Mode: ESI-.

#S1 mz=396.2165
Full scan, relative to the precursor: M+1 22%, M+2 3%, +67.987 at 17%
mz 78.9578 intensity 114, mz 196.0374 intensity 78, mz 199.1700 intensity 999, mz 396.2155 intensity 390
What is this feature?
[M-H]- of LPE 12:0, C17H36NO7P (rule-based lipid annotation). Branching and the place of the chain on the backbone are not determined. It comes off at 456 s. CE 40.
Peak formulas, by exact mass: 396.2155 precursor | 199.1700 C12H23O2- | 196.0374 C5H11NO5P- | 78.9578 O3P-

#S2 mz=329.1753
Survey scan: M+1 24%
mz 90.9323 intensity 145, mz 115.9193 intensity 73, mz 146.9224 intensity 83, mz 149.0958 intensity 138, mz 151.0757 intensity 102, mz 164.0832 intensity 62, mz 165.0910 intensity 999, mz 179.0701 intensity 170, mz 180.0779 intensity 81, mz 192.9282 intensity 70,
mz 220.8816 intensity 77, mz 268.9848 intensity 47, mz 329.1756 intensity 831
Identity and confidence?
Ion C20H25O4-, likely [M-H]- of C20H26O4; structure open. It comes off at 453 s. CE 40.
Peak formulas, by exact mass: 329.1756 precursor | 179.0701 C10H11O3- | 165.0910 C10H13O2- | 151.0757 C9H11O2- | 149.0958 C10H13O-

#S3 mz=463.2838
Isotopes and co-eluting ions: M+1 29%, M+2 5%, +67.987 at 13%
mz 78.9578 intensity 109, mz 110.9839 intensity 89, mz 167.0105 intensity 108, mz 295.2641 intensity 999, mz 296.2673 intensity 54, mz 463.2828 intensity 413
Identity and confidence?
Ion C23H44O7P-, likely [M-H]- of C23H45O7P; structure open. Class: Glycerophospholipids. It comes off at 434 s. CE 40.
Peak formulas, by exact mass: 463.2828 precursor | 295.2641 C19H35O2- | 167.0105 C4H8O5P- | 110.9839 CH4O4P- | 78.9578 O3P-

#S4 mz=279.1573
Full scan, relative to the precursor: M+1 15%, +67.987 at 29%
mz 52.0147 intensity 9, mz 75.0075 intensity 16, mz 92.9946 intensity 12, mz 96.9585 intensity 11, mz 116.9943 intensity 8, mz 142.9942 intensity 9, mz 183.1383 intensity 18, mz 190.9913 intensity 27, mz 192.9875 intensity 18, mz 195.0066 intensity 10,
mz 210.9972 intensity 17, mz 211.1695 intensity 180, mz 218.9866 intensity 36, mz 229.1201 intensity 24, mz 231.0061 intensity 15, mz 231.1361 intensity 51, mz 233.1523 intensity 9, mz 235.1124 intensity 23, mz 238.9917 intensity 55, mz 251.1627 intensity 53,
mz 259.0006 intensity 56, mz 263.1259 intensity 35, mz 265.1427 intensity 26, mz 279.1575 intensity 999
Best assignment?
Composition C14H24NaO4-; not identified further. Class: Fatty Acyls. Another ion of the same compound would help confirm this. It comes off at 424 s. CE 40.
Peak formulas, by exact mass: 279.1575 precursor | 265.1427 C13H22NaO4- | 263.1259 C13H20NaO4- | 251.1627 C13H24NaO3- | 233.1523 C13H22NaO2- | 231.1361 C13H20NaO2- | 211.1695 C13H23O2- | 183.1383 C11H19O2- | 92.9946 C3H2NaO2- | 75.0075 C2H3O3-

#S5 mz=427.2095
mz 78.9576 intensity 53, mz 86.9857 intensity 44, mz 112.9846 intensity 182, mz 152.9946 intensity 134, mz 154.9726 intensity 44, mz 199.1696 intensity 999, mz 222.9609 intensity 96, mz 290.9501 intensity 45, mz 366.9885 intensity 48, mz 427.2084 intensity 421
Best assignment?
Composition C18H36O9P-; not identified further. Class: Glycerophospholipids. It comes off at 449 s. CE 40.
Peak formulas, by exact mass: 427.2084 precursor | 199.1696 C12H23O2- | 152.9946 C3H6O5P- | 78.9576 O3P-

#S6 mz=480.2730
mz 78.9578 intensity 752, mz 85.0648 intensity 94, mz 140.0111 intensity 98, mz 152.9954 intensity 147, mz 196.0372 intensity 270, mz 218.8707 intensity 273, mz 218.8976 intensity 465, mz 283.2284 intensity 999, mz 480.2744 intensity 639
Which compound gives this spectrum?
Composition C22H43NO8P-; not identified further. Class: Glycerophospholipids. It comes off at 456 s. CE 40.
Peak formulas, by exact mass: 480.2744 precursor | 283.2284 C17H31O3- | 196.0372 C5H11NO5P- | 152.9954 C3H6O5P- | 140.0111 C2H7NO4P- | 85.0648 C5H9O- | 78.9578 O3P-

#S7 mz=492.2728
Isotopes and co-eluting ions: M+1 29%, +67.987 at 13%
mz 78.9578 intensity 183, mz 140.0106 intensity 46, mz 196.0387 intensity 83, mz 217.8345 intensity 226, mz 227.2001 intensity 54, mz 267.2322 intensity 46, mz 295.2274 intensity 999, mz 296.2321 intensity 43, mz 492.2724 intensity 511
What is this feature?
[M-H]- of PE 18:1, C23H44NO8P. It comes off at 440 s. CE 40.
Peak formulas, by exact mass: 492.2724 precursor | 295.2274 C18H31O3- | 267.2322 C17H31O2- | 227.2001 C14H27O2- | 140.0106 C2H7NO4P- | 78.9578 O3P-

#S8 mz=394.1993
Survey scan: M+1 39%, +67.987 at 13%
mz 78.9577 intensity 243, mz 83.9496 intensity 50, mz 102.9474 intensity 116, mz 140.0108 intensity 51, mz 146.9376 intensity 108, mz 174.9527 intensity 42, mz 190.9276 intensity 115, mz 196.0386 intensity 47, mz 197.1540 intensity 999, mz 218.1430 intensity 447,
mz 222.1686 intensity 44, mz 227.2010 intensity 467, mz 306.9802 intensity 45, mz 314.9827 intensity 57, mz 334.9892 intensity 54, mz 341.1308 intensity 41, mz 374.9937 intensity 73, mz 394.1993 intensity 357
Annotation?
LPE 12:1, C17H34NO7P, [M-H]-; lysophosphatidylethanolamine by its class-specific fragments. The chain is known only by its carbons and double bonds. It comes off at 431 s. CE 40.
Peak formulas, by exact mass: 394.1993 precursor | 222.1686 C10H24NO4- | 197.1540 C12H21O2- | 140.0108 C2H7NO4P- | 78.9577 O3P-

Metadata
Species: Edwardsiella tarda
Instrument: Agilent 6470A
Sample metadata: strain: ATCC 15947; medium: M9 minimal medium; time: 5 h; material: Bacterial cells; treatment: control (no arginine); chromatography: Normal phase; Agilent ZORBAX Eclipse Plus C18 (100 x 2.1 mm, 3.5 µm)
Study: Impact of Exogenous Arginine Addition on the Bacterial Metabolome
